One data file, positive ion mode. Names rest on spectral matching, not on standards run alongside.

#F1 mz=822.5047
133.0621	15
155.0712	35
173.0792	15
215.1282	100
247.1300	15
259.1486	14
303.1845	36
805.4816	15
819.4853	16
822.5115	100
Not annotated. RT = 4.1 min

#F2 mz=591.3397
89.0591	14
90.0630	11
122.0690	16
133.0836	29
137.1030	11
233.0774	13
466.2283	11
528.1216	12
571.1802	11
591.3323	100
Unassigned. RT = 4.1 min

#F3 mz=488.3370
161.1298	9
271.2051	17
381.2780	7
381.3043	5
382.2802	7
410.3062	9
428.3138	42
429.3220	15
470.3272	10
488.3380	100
C29H46NO5+; most likely C29H45NO5 as [M+H]+. No structure assigned. Class: Steroids and steroid derivatives. Confidence 0.91. RT = 4.4 min.
Peaks:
- 488.3380 = C29H46NO5+ (precursor)
- 470.3272 = C29H44NO4+ (loss of H2O)
- 428.3138 = C27H42NO3+ (loss of C2H4O2)
- 410.3062 = C27H40NO2+ (loss of C2H6O3)
- 381.2780 = C26H37O2+ (loss of C3H9NO3)
- 271.2051 = C19H27O+

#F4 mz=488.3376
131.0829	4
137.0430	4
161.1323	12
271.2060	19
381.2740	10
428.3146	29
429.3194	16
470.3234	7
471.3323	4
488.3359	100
C29H46NO5+; most likely C29H45NO5 as [M+H]+. No structure assigned. Class: Steroids and steroid derivatives. Confidence 0.91. RT = 4.5 min.
Peaks:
- 488.3359 = C29H46NO5+ (precursor)
- 470.3234 = C29H44NO4+ (loss of H2O)
- 428.3146 = C27H42NO3+ (loss of C2H4O2)
- 381.2740 = C26H37O2+ (loss of C3H9NO3)
- 271.2060 = C19H27O+
- 161.1323 = C12H17+
- 137.0430 = C4H9O5+

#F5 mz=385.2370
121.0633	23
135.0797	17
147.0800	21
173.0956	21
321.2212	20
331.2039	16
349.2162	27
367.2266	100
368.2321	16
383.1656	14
C24H33O4+; most likely C24H32O4 as [M+H]+. No structure assigned. Confidence 0.94. RT = 4.6 min.
Possible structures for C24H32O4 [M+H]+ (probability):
- CC(CCC(=O)O)C1CCC2C3CCC4=CC(=O)C=CC4(C)C3CC(=O)C12C (0.29)
- CC12C=CC(=O)C=C1CCC1C2CCC2(C)C1C1CCC1C2(O)CCC(=O)O (0.07)
- something else (0.64)
Peaks:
- 367.2266 = C24H31O3+ (loss of H2O)
- 349.2162 = C24H29O2+ (loss of 2 H2O)
- 331.2039 = C24H27O+ (loss of 3 H2O)
- 321.2212 = C23H29O+ (loss of CH2O2 + H2O)
- 173.0956 = C12H13O+
- 147.0800 = C10H11O+
- 135.0797 = C9H11O+
- 121.0633 = C8H9O+

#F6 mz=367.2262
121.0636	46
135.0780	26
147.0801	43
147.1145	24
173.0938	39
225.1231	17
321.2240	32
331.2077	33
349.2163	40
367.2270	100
Ion formula C24H31O3+; adduct and structure open. Confidence 0.97. RT = 4.6 min.
Peaks:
- 367.2270 = C24H31O3+ (precursor)
- 349.2163 = C24H29O2+ (loss of H2O)
- 173.0938 = C12H13O+ (loss of C12H18O2)
- 147.1145 = C11H15+
- 147.0801 = C10H11O+
- 121.0636 = C8H9O+

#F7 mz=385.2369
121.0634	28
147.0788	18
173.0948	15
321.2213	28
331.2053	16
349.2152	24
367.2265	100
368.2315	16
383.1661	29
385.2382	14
Ion formula C24H33O4+; adduct and structure open. Confidence 1.00. RT = 4.6 min.
Peaks:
- 385.2382 = C24H33O4+ (precursor)
- 367.2265 = C24H31O3+ (loss of H2O)
- 349.2152 = C24H29O2+ (loss of 2 H2O)
- 331.2053 = C24H27O+ (loss of 3 H2O)
- 321.2213 = C23H29O+ (loss of CH2O2 + H2O)
- 173.0948 = C12H13O+
- 147.0788 = C10H11O+
- 121.0634 = C8H9O+

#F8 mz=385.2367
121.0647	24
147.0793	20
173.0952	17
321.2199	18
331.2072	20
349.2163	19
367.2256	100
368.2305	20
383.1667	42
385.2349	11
C24H33O4+; most likely C24H32O4 as [M+H]+. No structure assigned. Confidence 0.93. RT = 4.6 min.
Possible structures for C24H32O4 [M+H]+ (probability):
- CC(CCC(=O)O)C1CCC2C3CCC4=CC(=O)C=CC4(C)C3CC(=O)C12C (0.29)
- CC12C=CC(=O)C=C1CCC1C2CCC2(C)C1C1CCC1C2(O)CCC(=O)O (0.07)
- something else (0.64)
Peaks:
- 385.2349 = C24H33O4+ (precursor)
- 367.2256 = C24H31O3+ (loss of H2O)
- 349.2163 = C24H29O2+ (loss of 2 H2O)
- 321.2199 = C23H29O+ (loss of CH2O2 + H2O)
- 173.0952 = C12H13O+
- 147.0793 = C10H11O+
- 121.0647 = C8H9O+

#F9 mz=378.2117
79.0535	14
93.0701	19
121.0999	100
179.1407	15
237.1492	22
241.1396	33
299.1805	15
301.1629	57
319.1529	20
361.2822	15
C17H32NO8+; most likely C17H28O8 as [M+NH4]+. No structure assigned. Class: Carboxylic acids and derivatives. Confidence 0.91. RT = 4.6 min.
Possible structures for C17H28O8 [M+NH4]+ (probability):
- [5-acetyloxy-3,3-bis(2-acetyloxyethyl)pentyl] acetate, CC(=O)OCCC(CCOC(C)=O)(CCOC(C)=O)CCOC(C)=O (0.14)
- 4,6,8-triacetyloxynonan-2-yl acetate, CC(=O)OC(C)CC(CC(CC(C)OC(C)=O)OC(C)=O)OC(C)=O (0.11)
- [(2R,3R,4R,5S)-3,4,5-triacetyloxynonan-2-yl] acetate, CCCCC(OC(C)=O)C(OC(C)=O)C(OC(C)=O)C(C)OC(C)=O (0.06)
- CC(=O)OCC(CCCCCC(COC(C)=O)OC(C)=O)OC(C)=O (in silico) (0.03)
- something else (0.66)
Peaks:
- 301.1629 = C15H25O6+ (loss of C2H7NO2)
- 237.1492 = C14H21O3+ (loss of C3H11NO5)
- 179.1407 = C12H19O+ (loss of C5H13NO7)
- 121.0999 = C9H13+
- 93.0701 = C7H9+
- 79.0535 = C6H7+

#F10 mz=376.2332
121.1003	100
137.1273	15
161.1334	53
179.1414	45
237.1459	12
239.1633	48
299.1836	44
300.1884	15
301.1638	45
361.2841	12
C18H34NO7+; most likely C18H30O7 as [M+NH4]+. No structure assigned. Confidence 0.94. RT = 4.6 min.
Peaks:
- 301.1638 = C15H25O6+ (loss of C3H9NO)
- 299.1836 = C16H27O5+ (loss of C2H7NO2)
- 239.1633 = C14H23O3+ (loss of C4H11NO4)
- 179.1414 = C12H19O+ (loss of C6H15NO6)
- 121.1003 = C9H13+

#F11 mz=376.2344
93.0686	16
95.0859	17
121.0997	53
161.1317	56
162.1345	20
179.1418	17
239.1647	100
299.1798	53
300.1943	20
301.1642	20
Ion formula C18H34NO7+; adduct and structure open. Confidence 0.99. RT = 4.7 min.
Peaks:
- 301.1642 = C15H25O6+ (loss of C3H9NO)
- 179.1418 = C12H19O+ (loss of C6H15NO6)
- 161.1317 = C12H17+
- 121.0997 = C9H13+
- 95.0859 = C7H11+
- 93.0686 = C7H9+

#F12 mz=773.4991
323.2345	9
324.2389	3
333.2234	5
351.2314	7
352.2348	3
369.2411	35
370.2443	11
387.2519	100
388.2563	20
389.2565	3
Ion formula C48H69O8+; adduct and structure open. Confidence 0.93. RT = 4.7 min.
Peaks:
- 387.2519 = C24H35O4+
- 369.2411 = C24H33O3+
- 351.2314 = C24H31O2+
- 333.2234 = C17H33O6+
- 323.2345 = C23H31O+

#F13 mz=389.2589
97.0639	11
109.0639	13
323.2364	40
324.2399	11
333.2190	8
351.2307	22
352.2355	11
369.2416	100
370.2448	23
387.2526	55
No confident match or formula. RT = 4.7 min

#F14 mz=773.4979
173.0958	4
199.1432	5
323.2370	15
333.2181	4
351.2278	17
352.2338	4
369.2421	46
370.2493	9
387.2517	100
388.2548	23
Ion formula C48H69O8+; adduct and structure open. Confidence 0.93. RT = 4.7 min.
Peaks:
- 387.2517 = C24H35O4+
- 369.2421 = C24H33O3+
- 351.2278 = C24H31O2+
- 323.2370 = C23H31O+
- 173.0958 = C12H13O+

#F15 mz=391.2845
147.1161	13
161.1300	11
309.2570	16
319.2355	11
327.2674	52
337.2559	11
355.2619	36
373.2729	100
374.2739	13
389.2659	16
Ion formula C24H39O4+; adduct and structure open. Confidence 1.00. RT = 4.8 min.
Peaks:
- 373.2729 = C24H37O3+ (loss of H2O)
- 355.2619 = C24H35O2+ (loss of 2 H2O)
- 327.2674 = C23H35O+ (loss of CH2O2 + H2O)
- 309.2570 = C23H33+ (loss of CH6O4)
- 161.1300 = C12H17+
- 147.1161 = C11H15+

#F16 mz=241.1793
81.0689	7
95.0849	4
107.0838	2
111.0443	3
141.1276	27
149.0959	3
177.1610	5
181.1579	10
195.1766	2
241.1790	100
Ion formula C14H25O3+; adduct and structure open. Confidence 0.99. RT = 4.8 min.
Peaks:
- 241.1790 = C14H25O3+ (precursor)
- 181.1579 = C12H21O+ (loss of C2H4O2)
- 141.1276 = C9H17O+ (loss of C5H8O2)
- 111.0443 = C6H7O2+ (loss of C8H18O)
- 107.0838 = C8H11+ (loss of C6H14O3)
- 95.0849 = C7H11+ (loss of C7H14O3)
- 81.0689 = C6H9+ (loss of C8H16O3)

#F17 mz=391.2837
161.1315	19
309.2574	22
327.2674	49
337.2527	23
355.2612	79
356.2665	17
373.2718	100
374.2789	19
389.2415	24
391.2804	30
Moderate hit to 12-Ketolithocholic acid, CC(CCC(=O)O)C1CCC2C3CCC4CC(O)CCC4(C)C3CC(=O)C12C; C24H38O4 as [M+H]+. The formula is firmer than the structure. Class: Lipids and lipid-like molecules > Steroids and steroid derivatives. RT = 4.9 min.
Peaks:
- 391.2804 = C24H39O4+ (precursor)
- 373.2718 = C24H37O3+ (loss of H2O)
- 355.2612 = C24H35O2+ (loss of 2 H2O)
- 337.2527 = C24H33O+ (loss of 3 H2O)
- 327.2674 = C23H35O+ (loss of CH2O2 + H2O)
- 309.2574 = C23H33+ (loss of CH6O4)
- 161.1315 = C12H17+

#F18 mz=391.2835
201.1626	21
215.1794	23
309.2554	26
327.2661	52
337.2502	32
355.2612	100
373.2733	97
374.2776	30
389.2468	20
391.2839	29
[M+H]+ of C24H38O4. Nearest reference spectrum 12-Ketolithocholic acid, C1C(=O)C2(C)C(C(C)CCC(=O)O)CCC2C2CCC3CC(O)CCC3(C)C12; the fit is partial, so an isomer is as likely. RT = 4.9 min.
Peaks:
- 391.2839 = C24H39O4+ (precursor)
- 373.2733 = C24H37O3+ (loss of H2O)
- 355.2612 = C24H35O2+ (loss of 2 H2O)
- 337.2502 = C24H33O+ (loss of 3 H2O)
- 327.2661 = C23H35O+ (loss of CH2O2 + H2O)
- 309.2554 = C23H33+ (loss of CH6O4)
- 215.1794 = C16H23+ (loss of C8H16O4)
- 201.1626 = C15H21+ (loss of C9H18O4)

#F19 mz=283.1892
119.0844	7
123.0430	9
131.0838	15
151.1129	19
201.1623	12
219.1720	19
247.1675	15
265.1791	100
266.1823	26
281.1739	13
C16H27O4+; most likely C16H26O4 as [M+H]+. No structure assigned. Confidence 0.82. RT = 4.9 min.
Possible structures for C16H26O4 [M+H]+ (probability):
- CC1CCC2C(C)C(C)OC3OC4(C)CCC1C32OO4 (0.14)
- Plymuthipyranone A, CCCCCCCC1CC(=O)C(=C(O)CCC)C(=O)O1 (0.03)
- something else (0.83)
Peaks:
- 265.1791 = C16H25O3+ (loss of H2O)
- 247.1675 = C16H23O2+ (loss of 2 H2O)
- 219.1720 = C15H23O+ (loss of CH2O2 + H2O)
- 201.1623 = C15H21+ (loss of CH6O4)
- 131.0838 = C10H11+ (loss of C6H16O4)
- 123.0430 = C7H7O2+ (loss of C9H20O2)
- 119.0844 = C9H11+ (loss of C7H16O4)

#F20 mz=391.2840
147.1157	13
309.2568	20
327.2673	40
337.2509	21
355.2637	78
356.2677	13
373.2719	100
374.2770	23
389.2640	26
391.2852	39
Ion formula C24H39O4+; adduct and structure open. Class: Steroids and steroid derivatives. Confidence 1.00. RT = 4.9 min.
Peaks:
- 391.2852 = C24H39O4+ (precursor)
- 373.2719 = C24H37O3+ (loss of H2O)
- 355.2637 = C24H35O2+ (loss of 2 H2O)
- 337.2509 = C24H33O+ (loss of 3 H2O)
- 327.2673 = C23H35O+ (loss of CH2O2 + H2O)
- 309.2568 = C23H33+ (loss of CH6O4)
- 147.1157 = C11H15+

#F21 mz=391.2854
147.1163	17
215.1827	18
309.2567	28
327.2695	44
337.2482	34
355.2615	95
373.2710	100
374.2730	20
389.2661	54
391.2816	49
Ion formula C24H39O4+; adduct and structure open. Class: Steroids and steroid derivatives. Confidence 1.00. RT = 4.9 min.
Peaks:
- 391.2816 = C24H39O4+ (precursor)
- 373.2710 = C24H37O3+ (loss of H2O)
- 355.2615 = C24H35O2+ (loss of 2 H2O)
- 337.2482 = C24H33O+ (loss of 3 H2O)
- 309.2567 = C23H33+ (loss of CH6O4)
- 147.1163 = C11H15+

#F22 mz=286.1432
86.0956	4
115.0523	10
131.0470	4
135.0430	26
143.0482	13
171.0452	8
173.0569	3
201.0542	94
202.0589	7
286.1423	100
Tentative: Piperine (C17H19NO3, [M+H]+), C(=CC=CC(=O)N1CCCCC1)c1ccc2c(c1)OCO2, or a close isomer. Compound class: Alkaloids and derivatives. RT = 4.9 min.
Peaks:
- 286.1423 = C17H20NO3+ (precursor)
- 201.0542 = C12H9O3+ (loss of C5H11N)
- 143.0482 = C10H7O+ (loss of C7H13NO2)
- 135.0430 = C8H7O2+ (loss of C9H13NO)
- 115.0523 = C9H7+ (loss of C8H13NO3)

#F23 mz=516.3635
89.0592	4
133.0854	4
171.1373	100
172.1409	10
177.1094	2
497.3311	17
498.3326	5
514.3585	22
Unassigned. RT = 5.0 min

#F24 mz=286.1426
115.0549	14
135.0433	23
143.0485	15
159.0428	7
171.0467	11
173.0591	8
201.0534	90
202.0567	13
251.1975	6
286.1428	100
C17H19NO3, [M+H]+: Piperine or an isomer (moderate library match). O=C(C=CC=Cc1ccc2c(c1)OCO2)N1CCCCC1. Belongs to Alkaloids and derivatives. RT = 5.0 min.
Peaks:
- 286.1428 = C17H20NO3+ (precursor)
- 201.0534 = C12H9O3+ (loss of C5H11N)
- 173.0591 = C11H9O2+ (loss of C6H11NO)
- 159.0428 = C10H7O2+ (loss of C7H13NO)
- 143.0485 = C10H7O+ (loss of C7H13NO2)
- 135.0433 = C8H7O2+ (loss of C9H13NO)
- 115.0549 = C9H7+ (loss of C8H13NO3)

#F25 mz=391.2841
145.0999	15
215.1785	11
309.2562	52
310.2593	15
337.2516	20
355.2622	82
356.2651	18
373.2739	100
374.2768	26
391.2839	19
C24H38O4, [M+H]+: 12-Ketolithocholic acid or an isomer (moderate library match). CC(CCC(=O)O)C1CCC2C3CCC4CC(O)CCC4(C)C3CC(=O)C12C. RT = 5.0 min.
Peaks:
- 391.2839 = C24H39O4+ (precursor)
- 373.2739 = C24H37O3+ (loss of H2O)
- 355.2622 = C24H35O2+ (loss of 2 H2O)
- 337.2516 = C24H33O+ (loss of 3 H2O)
- 309.2562 = C23H33+ (loss of CH6O4)
- 215.1785 = C16H23+ (loss of C8H16O4)
- 145.0999 = C11H13+

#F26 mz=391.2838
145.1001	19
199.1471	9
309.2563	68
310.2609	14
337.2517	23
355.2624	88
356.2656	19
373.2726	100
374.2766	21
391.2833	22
C24H38O4, seen as [M+H]+. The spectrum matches 12-Ketolithocholic acid, CC(CCC(=O)O)C1CCC2C3CCC4CC(O)CCC4(C)C3CC(=O)C12C (MSI level 2). RT = 5.0 min.
Peaks:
- 391.2833 = C24H39O4+ (precursor)
- 373.2726 = C24H37O3+ (loss of H2O)
- 355.2624 = C24H35O2+ (loss of 2 H2O)
- 337.2517 = C24H33O+ (loss of 3 H2O)
- 309.2563 = C23H33+ (loss of CH6O4)
- 199.1471 = C15H19+ (loss of C9H20O4)
- 145.1001 = C11H13+

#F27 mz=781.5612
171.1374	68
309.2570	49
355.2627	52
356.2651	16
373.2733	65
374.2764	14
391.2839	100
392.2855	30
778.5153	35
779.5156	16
Ion formula C48H77O8+; adduct and structure open. Class: Steroids and steroid derivatives. Confidence 1.00. RT = 5.1 min.
Peaks:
- 391.2839 = C24H39O4+
- 373.2733 = C24H37O3+
- 355.2627 = C24H35O2+
- 309.2570 = C23H33+
- 171.1374 = C10H19O2+

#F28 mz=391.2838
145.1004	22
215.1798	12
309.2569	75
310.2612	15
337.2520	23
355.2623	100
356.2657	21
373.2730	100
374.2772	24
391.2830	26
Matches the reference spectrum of 12-Ketolithocholic acid. Formula C24H38O4, ion [M+H]+, structure CC(CCC(=O)O)C1CCC2C3CCC4CC(O)CCC4(C)C3CC(=O)C12C. RT = 5.1 min.
Peaks:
- 391.2830 = C24H39O4+ (precursor)
- 373.2730 = C24H37O3+ (loss of H2O)
- 355.2623 = C24H35O2+ (loss of 2 H2O)
- 337.2520 = C24H33O+ (loss of 3 H2O)
- 309.2569 = C23H33+ (loss of CH6O4)
- 215.1798 = C16H23+ (loss of C8H16O4)
- 145.1004 = C11H13+

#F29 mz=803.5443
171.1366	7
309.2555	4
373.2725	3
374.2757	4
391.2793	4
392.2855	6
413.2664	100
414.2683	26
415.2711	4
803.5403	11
Ion formula C48H76NaO8+; adduct and structure open. Class: Steroids and steroid derivatives. Confidence 1.00. RT = 5.1 min.
Peaks:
- 803.5403 = C48H76NaO8+ (precursor)
- 171.1366 = C10H19O2+

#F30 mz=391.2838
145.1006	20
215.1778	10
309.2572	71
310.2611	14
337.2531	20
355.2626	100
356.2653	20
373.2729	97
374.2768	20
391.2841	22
C24H38O4, seen as [M+H]+. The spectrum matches 12-Ketolithocholic acid, CC(CCC(=O)O)C1CCC2C3CCC4CC(O)CCC4(C)C3CC(=O)C12C (MSI level 2). RT = 5.1 min.
Peaks:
- 391.2841 = C24H39O4+ (precursor)
- 373.2729 = C24H37O3+ (loss of H2O)
- 355.2626 = C24H35O2+ (loss of 2 H2O)
- 337.2531 = C24H33O+ (loss of 3 H2O)
- 309.2572 = C23H33+ (loss of CH6O4)
- 215.1778 = C16H23+ (loss of C8H16O4)
- 145.1006 = C11H13+

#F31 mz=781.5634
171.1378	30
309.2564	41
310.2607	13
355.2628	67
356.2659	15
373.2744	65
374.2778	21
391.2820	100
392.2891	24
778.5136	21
Ion formula C48H77O8+; adduct and structure open. Confidence 1.00. RT = 5.1 min.
Peaks:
- 391.2820 = C24H39O4+
- 373.2744 = C24H37O3+
- 355.2628 = C24H35O2+
- 309.2564 = C23H33+
- 171.1378 = C10H19O2+

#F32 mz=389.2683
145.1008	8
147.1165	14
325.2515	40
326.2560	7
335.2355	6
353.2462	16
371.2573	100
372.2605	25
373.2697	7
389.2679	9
Ion formula C24H37O4+; adduct and structure open. Class: Steroids and steroid derivatives. Confidence 1.00. RT = 5.1 min.
Peaks:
- 389.2679 = C24H37O4+ (precursor)
- 371.2573 = C24H35O3+ (loss of H2O)
- 353.2462 = C24H33O2+ (loss of 2 H2O)
- 335.2355 = C24H31O+ (loss of 3 H2O)
- 325.2515 = C23H33O+ (loss of CH2O2 + H2O)
- 147.1165 = C11H15+
- 145.1008 = C11H13+

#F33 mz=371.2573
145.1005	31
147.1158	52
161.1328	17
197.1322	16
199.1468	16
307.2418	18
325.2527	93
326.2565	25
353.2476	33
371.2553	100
Ion formula C24H35O3+; adduct and structure open. Possibly formed in the source. Confidence 1.00. RT = 5.1 min.
Peaks:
- 371.2553 = C24H35O3+ (precursor)
- 353.2476 = C24H33O2+ (loss of H2O)
- 325.2527 = C23H33O+ (loss of CH2O2)
- 307.2418 = C23H31+ (loss of CH2O2 + H2O)
- 199.1468 = C15H19+ (loss of C9H16O3)
- 197.1322 = C15H17+ (loss of C9H18O3)
- 161.1328 = C12H17+
- 147.1158 = C11H15+
- 145.1005 = C11H13+

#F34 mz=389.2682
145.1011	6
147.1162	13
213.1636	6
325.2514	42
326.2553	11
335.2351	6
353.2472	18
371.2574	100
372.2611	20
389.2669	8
Ion formula C24H37O4+; adduct and structure open. Class: Steroids and steroid derivatives. Confidence 1.00. RT = 5.1 min.
Peaks:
- 389.2669 = C24H37O4+ (precursor)
- 371.2574 = C24H35O3+ (loss of H2O)
- 353.2472 = C24H33O2+ (loss of 2 H2O)
- 335.2351 = C24H31O+ (loss of 3 H2O)
- 325.2514 = C23H33O+ (loss of CH2O2 + H2O)
- 213.1636 = C16H21+ (loss of C8H16O4)
- 147.1162 = C11H15+
- 145.1011 = C11H13+

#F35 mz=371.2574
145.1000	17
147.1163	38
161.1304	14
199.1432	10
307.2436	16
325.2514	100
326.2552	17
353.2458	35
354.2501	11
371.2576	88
Ion formula C24H35O3+; adduct and structure open. Class: Steroids and steroid derivatives. Possibly formed in the source. Confidence 1.00. RT = 5.1 min.
Peaks:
- 371.2576 = C24H35O3+ (precursor)
- 353.2458 = C24H33O2+ (loss of H2O)
- 325.2514 = C23H33O+ (loss of CH2O2)
- 161.1304 = C12H17+
- 147.1163 = C11H15+
- 145.1000 = C11H13+

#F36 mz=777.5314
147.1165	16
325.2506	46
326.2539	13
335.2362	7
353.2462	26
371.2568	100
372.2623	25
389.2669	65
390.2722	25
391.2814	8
Ion formula C48H73O8+; adduct and structure open. Class: Steroids and steroid derivatives. Confidence 1.00. RT = 5.1 min.
Peaks:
- 391.2814 = C24H39O4+
- 389.2669 = C24H37O4+
- 371.2568 = C24H35O3+
- 353.2462 = C24H33O2+
- 335.2362 = C24H31O+
- 325.2506 = C23H33O+
- 147.1165 = C11H15+

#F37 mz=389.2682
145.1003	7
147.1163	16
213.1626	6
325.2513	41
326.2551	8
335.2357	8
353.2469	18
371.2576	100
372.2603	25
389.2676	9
Ion formula C24H37O4+; adduct and structure open. Class: Steroids and steroid derivatives. Confidence 1.00. RT = 5.1 min.
Peaks:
- 389.2676 = C24H37O4+ (precursor)
- 371.2576 = C24H35O3+ (loss of H2O)
- 353.2469 = C24H33O2+ (loss of 2 H2O)
- 335.2357 = C24H31O+ (loss of 3 H2O)
- 325.2513 = C23H33O+ (loss of CH2O2 + H2O)
- 213.1626 = C16H21+ (loss of C8H16O4)
- 147.1163 = C11H15+
- 145.1003 = C11H13+

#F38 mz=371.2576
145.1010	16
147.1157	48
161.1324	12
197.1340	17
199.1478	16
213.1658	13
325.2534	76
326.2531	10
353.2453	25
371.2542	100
Ion formula C24H35O3+; adduct and structure open. Class: Steroids and steroid derivatives. Possibly formed in the source. Confidence 1.00. RT = 5.1 min.
Peaks:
- 371.2542 = C24H35O3+ (precursor)
- 353.2453 = C24H33O2+ (loss of H2O)
- 325.2534 = C23H33O+ (loss of CH2O2)
- 199.1478 = C15H19+ (loss of C9H16O3)
- 161.1324 = C12H17+
- 147.1157 = C11H15+
- 145.1010 = C11H13+

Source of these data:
Organism: Homo sapiens
MS platform: maXis impact HD
Method: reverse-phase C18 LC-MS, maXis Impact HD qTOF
Extract: 90% ethanol-water
Material: stool (fecal swab)
Study: American Gut Phase 1 - Metabolomics
Keywords: human, stool, fecal, metabolome
